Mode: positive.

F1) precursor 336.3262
319.299; 1.00 C22H39O+ loss of NH3
95.086; 0.96 C7H11+
81.070; 0.80 C6H9+
109.101; 0.67 C8H13+
83.086; 0.59 C6H11+
97.101; 0.57 C7H13+
336.326; 0.44 C22H42NO+ precursor
123.117; 0.38
301.288; 0.36 C22H37+ loss of H2O + NH3
320.303; 0.33
Assignment: Likely formula C22H41NO ([M+H]+, ion C22H42NO+). tR 483 s.

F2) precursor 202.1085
161.082; 1.00 C8H9N4+ loss of C2H3N
202.109; 0.20 C10H12N5+ precursor
120.056; 0.17 C6H6N3+ loss of C4H6N2
179.093; 0.13
162.087; 0.10
93.045; 0.06 C5H5N2+
134.071; 0.05 C7H8N3+ loss of C3H4N2
Assignment: Composition C10H12N5+; not identified further. tR 521 s.

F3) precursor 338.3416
338.341; 1.00 C22H44NO+ precursor
97.101; 0.90 C7H13+
83.086; 0.89 C6H11+
95.085; 0.59 C7H11+
81.070; 0.50 C6H9+
135.117; 0.45
321.314; 0.41 C22H41O+ loss of NH3
111.117; 0.40 C8H15+
109.101; 0.39 C8H13+
121.101; 0.38
Assignment: Composition C22H44NO+; not identified further. Class: Fatty Acyls. tR 505 s.

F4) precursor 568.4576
368.352; 1.00 C23H46NO2+
568.457; 0.57 C33H62NO6+ precursor
311.294; 0.50 C20H39O2+
123.117; 0.38
102.091; 0.33 C5H12NO+
369.356; 0.29
81.070; 0.14 C6H9+
312.297; 0.13
84.081; 0.06 C5H10N+
394.368; 0.05 C25H48NO2+
Assignment: Likely formula C33H61NO6 ([M+H]+, ion C33H62NO6+). Class: Fatty Acyls. tR 493 s.
Chance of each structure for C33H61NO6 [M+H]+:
- CCCCCCCCCCCCCCCCCC(=O)OCCN1C(C)(C)CC(OC(=O)CCC(=O)O)CC1(C)C (in silico), p=0.22
- something else, p=0.78

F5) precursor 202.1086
161.082; 1.00 C8H9N4+ loss of C2H3N
202.109; 0.19 C10H12N5+ precursor
120.056; 0.17 C6H6N3+ loss of C4H6N2
179.093; 0.12
162.087; 0.09
93.045; 0.06 C5H5N2+
134.071; 0.05 C7H8N3+ loss of C3H4N2
79.029; 0.04 C4H3N2+
Assignment: Composition C10H12N5+; not identified further. tR 527 s.

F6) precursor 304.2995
304.299; 1.00 C21H38N+ precursor
80.050; 0.20 C5H6N+
91.054; 0.01 C7H7+
93.070; 0.01 C7H9+
81.053; 0.01
95.086; 0.01 C7H11+
85.101; 0.01 C6H13+
212.237; 0.01 C14H30N+ loss of C7H8
Assignment: Composition C21H38N+; not identified further. tR 489 s.

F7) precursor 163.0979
122.071; 1.00 C6H8N3+ loss of C2H3N
163.098; 0.91 C8H11N4+ precursor
82.053; 0.48
81.045; 0.48 C4H5N2+ loss of C4H6N2
136.087; 0.42 C7H10N3+ loss of HCN
123.079; 0.42 C6H9N3+•
140.082; 0.22
95.060; 0.12 C5H7N2+ loss of C3H4N2
83.061; 0.10 C4H7N2+ loss of C4H4N2
121.063; 0.09
Assignment: Composition C8H11N4+; not identified further. tR 530 s.

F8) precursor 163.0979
122.071; 1.00 C6H8N3+ loss of C2H3N
163.098; 0.88 C8H11N4+ precursor
81.045; 0.47 C4H5N2+ loss of C4H6N2
82.053; 0.45
123.079; 0.43 C6H9N3+•
136.087; 0.32 C7H10N3+ loss of HCN
140.082; 0.25
95.060; 0.13 C5H7N2+ loss of C3H4N2
83.060; 0.11 C4H7N2+ loss of C4H4N2
97.076; 0.09 C5H9N2+ loss of C3H2N2
Assignment: Composition C8H11N4+; not identified further. tR 518 s.

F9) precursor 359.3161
341.305; 1.00 C21H41O3+ loss of H2O
95.086; 0.85 C7H11+
85.101; 0.60 C6H13+
81.070; 0.51 C6H9+
91.054; 0.51
109.101; 0.47 C8H13+
97.101; 0.42 C7H13+
83.086; 0.34 C6H11+
268.299; 0.32
342.309; 0.31
Assignment: C21H42O4, [M+H]+: MG 18:0 or an isomer (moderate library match). Branching and the place of the chain on the backbone are not determined. Compound class: monoacylglycerol. tR 480 s.

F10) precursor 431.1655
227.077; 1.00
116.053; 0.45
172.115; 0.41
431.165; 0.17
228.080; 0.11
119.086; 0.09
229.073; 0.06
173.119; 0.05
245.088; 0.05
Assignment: Unknown. tR 486 s.

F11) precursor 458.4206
174.149; 1.00 C9H20NO2+
458.420; 0.84 C27H56NO4+ precursor
325.310; 0.50 C21H41O2+
156.138; 0.32 C9H18NO+
98.096; 0.24 C6H12N+
326.313; 0.14
175.152; 0.12
81.070; 0.09 C6H9+
116.107; 0.08 C6H14NO+
95.085; 0.08 C7H11+
Assignment: Likely formula C27H55NO4 ([M+H]+, ion C27H56NO4+). Class: Fatty Acyls. tR 500 s.

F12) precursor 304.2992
304.299; 1.00 C21H38N+ precursor
80.050; 0.18 C5H6N+
91.054; 0.02 C7H7+
81.071; 0.01 C6H9+
212.240; 0.01
95.086; 0.01 C7H11+
107.087; 0.01
85.102; 0.01 C6H13+
Assignment: [M]+ of C21H38N: Cetylpyridinium, CCCCCCCCCCCCCCCC[n+]1ccccc1, or an isomer much like it. tR 504 s.
Chance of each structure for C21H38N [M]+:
- Cetylpyridinium, CCCCCCCCCCCCCCCC[n+]1ccccc1, p=0.95
- something else, p=0.05

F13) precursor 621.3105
223.052; 1.00 C11H12O3P+
509.185; 0.75 C25H35O7P2+
279.114; 0.44 C15H20O3P+
453.122; 0.34 C21H27O7P2+
271.205; 0.25 C19H27O+
621.310; 0.23 C33H51O7P2+ precursor
510.188; 0.23
335.177; 0.21
215.143; 0.17 C15H19O+
241.062; 0.16 C11H14O4P+
Assignment: Likely formula C33H50O7P2 ([M+H]+, ion C33H51O7P2+). tR 500 s.
Chance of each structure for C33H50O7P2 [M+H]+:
- CC(C)(C)c1ccc(OP2OCC3(CO2)COP(=O)(Oc2ccc(C(C)(C)C)cc2C(C)(C)C)OC3)c(C(C)(C)C)c1, p=0.30
- CC(C)(C)c1ccc(OP2(=O)OCC3(CO2)COP(=O)(c2ccc(C(C)(C)C)cc2C(C)(C)C)OC3)c(C(C)(C)C)c1 (in silico), p=0.04
- something else, p=0.66

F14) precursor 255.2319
83.086; 1.00 C6H11+
97.101; 0.77 C7H13+
219.211; 0.72 C16H27+ loss of 2 H2O
135.117; 0.70
95.086; 0.68 C7H11+
121.101; 0.63
81.070; 0.61 C6H9+
149.133; 0.55
109.101; 0.47 C8H13+
107.085; 0.40 C8H11+
Assignment: Composition C16H31O2+; not identified further. Class: Fatty Acyls. May be an in-source fragment. tR 513 s.

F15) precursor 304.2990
304.299; 1.00 C21H38N+ precursor
80.050; 0.21 C5H6N+
91.054; 0.02 C7H7+
123.045; 0.01
95.086; 0.01 C7H11+
81.054; 0.01
81.071; 0.01 C6H9+
212.240; 0.01
85.102; 0.01 C6H13+
93.071; 0.01
Assignment: [M]+ of C21H38N: Cetylpyridinium, CCCCCCCCCCCCCCCC[n+]1ccccc1, or an isomer much like it. tR 516 s.
Chance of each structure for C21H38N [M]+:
- Cetylpyridinium, CCCCCCCCCCCCCCCC[n+]1ccccc1, p=0.94
- something else, p=0.06

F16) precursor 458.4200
458.421; 1.00 C27H56NO4+ precursor
325.310; 0.93 C21H41O2+
174.149; 0.50 C9H20NO2+
326.313; 0.25
95.086; 0.16 C7H11+
81.070; 0.16 C6H9+
156.139; 0.15 C9H18NO+
109.101; 0.14 C8H13+
98.096; 0.13 C6H12N+
85.101; 0.11 C6H13+
Assignment: Composition C27H56NO4+; not identified further. Class: Fatty Acyls. tR 483 s.

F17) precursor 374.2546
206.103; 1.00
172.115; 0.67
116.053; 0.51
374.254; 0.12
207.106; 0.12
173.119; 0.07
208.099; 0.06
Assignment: No annotation. tR 501 s.

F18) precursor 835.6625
652.600; 1.00
776.593; 0.70 C44H84NNaO6P+ loss of C3H9N
86.097; 0.66 C5H12N+
653.603; 0.61
146.982; 0.58 C2H5NaO4P+
777.594; 0.42
654.613; 0.21
361.274; 0.21
95.086; 0.19 C7H11+
81.070; 0.16 C6H9+
Assignment: Lipid SM 42:2;O2 (C47H93N2O6P, [M+Na]+); chains and positions are not fixed. tR 485 s.

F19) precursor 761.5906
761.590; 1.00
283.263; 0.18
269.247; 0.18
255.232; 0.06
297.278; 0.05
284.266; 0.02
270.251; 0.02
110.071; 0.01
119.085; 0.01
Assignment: Not annotated. tR 528 s.

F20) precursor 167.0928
125.082; 1.00 C5H9N4+ loss of C2H2O
167.092; 0.13 C7H11N4O+ precursor
124.087; 0.11 C6H10N3+ loss of HNCO
126.085; 0.06
Assignment: Likely formula C7H10N4O ([M+H]+, ion C7H11N4O+). Class: Organonitrogen compounds. tR 519 s.
Chance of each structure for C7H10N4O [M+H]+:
- CC(=O)Nc1nc(C)nc(C)n1 (in silico), p=0.06
- CC(=O)Nc1nnc(C)c(C)n1 (in silico), p=0.05
- N-[6-(methylamino)pyrimidin-4-yl]acetamide, CNc1cc(NC(C)=O)ncn1, p=0.04
- something else, p=0.85

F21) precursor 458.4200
174.149; 1.00 C9H20NO2+
458.421; 0.96 C27H56NO4+ precursor
325.310; 0.59 C21H41O2+
156.138; 0.33 C9H18NO+
98.096; 0.28 C6H12N+
95.086; 0.22 C7H11+
81.070; 0.22 C6H9+
109.101; 0.18 C8H13+
326.313; 0.16
116.107; 0.11 C6H14NO+
Assignment: Composition C27H56NO4+; not identified further. Class: Fatty Acyls. tR 494 s.

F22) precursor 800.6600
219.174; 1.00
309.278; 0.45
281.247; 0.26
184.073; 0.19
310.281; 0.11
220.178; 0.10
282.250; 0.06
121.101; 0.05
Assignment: No confident match or formula. tR 519 s.

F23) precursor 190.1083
149.082; 1.00 C7H9N4+ loss of C2H3N
148.087; 0.17 C8H10N3+ loss of CH2N2
80.050; 0.14 C5H6N+
108.056; 0.13 C5H6N3+ loss of C4H6N2
190.108; 0.13 C9H12N5+ precursor
107.060; 0.13 C6H7N2+ loss of C3H5N3
124.087; 0.12 C6H10N3+ loss of C3H2N2
150.088; 0.05
122.071; 0.05 C6H8N3+ loss of C3H4N2
110.071; 0.05 C5H8N3+ loss of C4H4N2
Assignment: Composition C9H12N5+; not identified further. tR 527 s.

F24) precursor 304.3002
304.299; 1.00 C21H38N+ precursor
80.050; 0.18 C5H6N+
81.070; 0.02 C6H9+
121.101; 0.02
95.086; 0.02 C7H11+
91.055; 0.01 C7H7+
93.071; 0.01 C7H9+
109.102; 0.01
135.119; 0.01
85.102; 0.01 C6H13+
Assignment: [M]+ of C21H38N: Cetylpyridinium, CCCCCCCCCCCCCCCC[n+]1ccccc1, or an isomer much like it. Class: Pyridines and derivatives. tR 511 s.
Chance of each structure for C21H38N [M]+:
- Cetylpyridinium, CCCCCCCCCCCCCCCC[n+]1ccccc1, p=0.93
- something else, p=0.07

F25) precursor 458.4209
174.149; 1.00 C9H20NO2+
458.420; 0.92 C27H56NO4+ precursor
325.310; 0.47 C21H41O2+
156.138; 0.28 C9H18NO+
149.096; 0.28 C10H13O+
98.096; 0.21 C6H12N+
347.177; 0.20
326.313; 0.12
81.070; 0.12 C6H9+
175.152; 0.11
Assignment: Likely formula C27H55NO4 ([M+H]+, ion C27H56NO4+). Class: Fatty Acyls. tR 506 s.

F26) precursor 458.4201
174.149; 1.00 C9H20NO2+
458.420; 0.76 C27H56NO4+ precursor
325.310; 0.41 C21H41O2+
156.138; 0.26 C9H18NO+
98.096; 0.20 C6H12N+
326.313; 0.11
175.152; 0.10
81.070; 0.09 C6H9+
116.107; 0.08 C6H14NO+
95.086; 0.08 C7H11+
Assignment: Composition C27H56NO4+; not identified further. Class: Fatty Acyls. tR 512 s.

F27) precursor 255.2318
83.086; 1.00 C6H11+
97.101; 0.78 C7H13+
95.086; 0.73 C7H11+
81.070; 0.71 C6H9+
135.117; 0.66
219.211; 0.66 C16H27+ loss of 2 H2O
121.101; 0.60
149.133; 0.55
107.085; 0.50 C8H11+
163.148; 0.44
Assignment: Composition C16H31O2+; not identified further. Class: Fatty Acyls. May be an in-source fragment. tR 527 s.

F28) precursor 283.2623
95.086; 1.00 C7H11+
83.086; 0.99 C6H11+
97.101; 0.82 C7H13+
81.070; 0.79 C6H9+
85.101; 0.76 C6H13+
109.101; 0.66 C8H13+
121.101; 0.58
135.117; 0.58
149.133; 0.49 C11H17+
107.086; 0.41 C8H11+
Assignment: Composition C18H35O2+; not identified further. tR 522 s.

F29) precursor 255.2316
83.086; 1.00 C6H11+
97.101; 0.96 C7H13+
219.211; 0.92 C16H27+ loss of 2 H2O
135.117; 0.88
95.085; 0.87 C7H11+
81.070; 0.78 C6H9+
149.132; 0.68
121.101; 0.65
107.085; 0.56 C8H11+
109.101; 0.56 C8H13+
Assignment: Composition C16H31O2+; not identified further. Class: Fatty Acyls. tR 521 s.

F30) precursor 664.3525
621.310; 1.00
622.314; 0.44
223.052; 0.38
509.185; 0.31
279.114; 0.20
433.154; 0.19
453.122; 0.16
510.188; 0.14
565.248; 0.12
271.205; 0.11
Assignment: Unknown. tR 501 s.

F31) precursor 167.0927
125.082; 1.00 C5H9N4+ loss of C2H2O
167.092; 0.12 C7H11N4O+ precursor
124.087; 0.10 C6H10N3+ loss of HNCO
126.085; 0.06
Assignment: Likely formula C7H10N4O ([M+H]+, ion C7H11N4O+). Class: Organonitrogen compounds. tR 512 s.
Chance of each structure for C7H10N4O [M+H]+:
- CC(=O)Nc1nc(C)nc(C)n1 (in silico), p=0.06
- CC(=O)Nc1nnc(C)c(C)n1 (in silico), p=0.05
- N-[6-(methylamino)pyrimidin-4-yl]acetamide, CNc1cc(NC(C)=O)ncn1, p=0.04
- something else, p=0.85

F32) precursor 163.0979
122.071; 1.00 C6H8N3+ loss of C2H3N
163.098; 0.86 C8H11N4+ precursor
81.045; 0.46 C4H5N2+ loss of C4H6N2
82.053; 0.44
123.079; 0.42 C6H9N3+•
136.087; 0.32 C7H10N3+ loss of HCN
140.082; 0.27
95.060; 0.11 C5H7N2+ loss of C3H4N2
121.063; 0.09
83.061; 0.09 C4H7N2+ loss of C4H4N2
Assignment: Composition C8H11N4+; not identified further. tR 524 s.

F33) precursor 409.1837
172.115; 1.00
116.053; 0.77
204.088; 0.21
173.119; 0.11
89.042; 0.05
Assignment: Not annotated. tR 486 s.

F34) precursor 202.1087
161.082; 1.00 C8H9N4+ loss of C2H3N
202.109; 0.19 C10H12N5+ precursor
120.056; 0.17 C6H6N3+ loss of C4H6N2
179.093; 0.13
162.087; 0.10
93.045; 0.06 C5H5N2+
134.071; 0.04 C7H8N3+ loss of C3H4N2
121.064; 0.04
79.029; 0.04 C4H3N2+
Assignment: Composition C10H12N5+; not identified further. tR 532 s.

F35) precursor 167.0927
125.082; 1.00 C5H9N4+ loss of C2H2O
167.092; 0.13 C7H11N4O+ precursor
124.087; 0.11 C6H10N3+ loss of HNCO
126.086; 0.06
Assignment: Likely formula C7H10N4O ([M+H]+, ion C7H11N4O+). tR 525 s.
Chance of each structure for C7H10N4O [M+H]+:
- CC(=O)Nc1nc(C)nc(C)n1 (in silico), p=0.06
- CC(=O)Nc1nnc(C)c(C)n1 (in silico), p=0.05
- N-[6-(methylamino)pyrimidin-4-yl]acetamide, CNc1cc(NC(C)=O)ncn1, p=0.04
- something else, p=0.85

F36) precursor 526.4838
262.253; 1.00 C18H32N+
270.243; 0.63 C16H32NO2+
526.483; 0.56 C32H64NO4+ precursor
95.086; 0.55 C7H11+
81.070; 0.38 C6H9+
93.057; 0.33 C6H7N+•
109.101; 0.30 C8H13+
272.258; 0.28 C16H34NO2+
490.463; 0.26 C32H60NO2+ loss of 2 H2O
280.264; 0.26 C18H34NO+
Assignment: Composition C32H64NO4+; not identified further. tR 478 s.

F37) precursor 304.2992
304.299; 1.00 C21H38N+ precursor
80.050; 0.21 C5H6N+
91.054; 0.02 C7H7+
81.053; 0.01
Assignment: [M]+ of C21H38N: Cetylpyridinium, CCCCCCCCCCCCCCCC[n+]1ccccc1, or an isomer much like it. tR 497 s.
Chance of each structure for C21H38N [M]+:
- Cetylpyridinium, CCCCCCCCCCCCCCCC[n+]1ccccc1, p=0.96
- something else, p=0.04

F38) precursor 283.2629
95.086; 1.00 C7H11+
83.086; 0.92 C6H11+
97.101; 0.84 C7H13+
81.070; 0.77 C6H9+
85.101; 0.64 C6H13+
135.117; 0.61
121.101; 0.58
109.101; 0.57 C8H13+
149.133; 0.51 C11H17+
93.070; 0.42 C7H9+
Assignment: Composition C18H35O2+; not identified further. May be an in-source fragment. tR 529 s.

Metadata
The study covers: Homo sapiens, Propionibacterium acnes
MS platform: Q Exactive
Preparation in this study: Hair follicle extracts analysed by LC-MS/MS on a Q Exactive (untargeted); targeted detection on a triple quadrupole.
Project: hair follicles propimycin detection
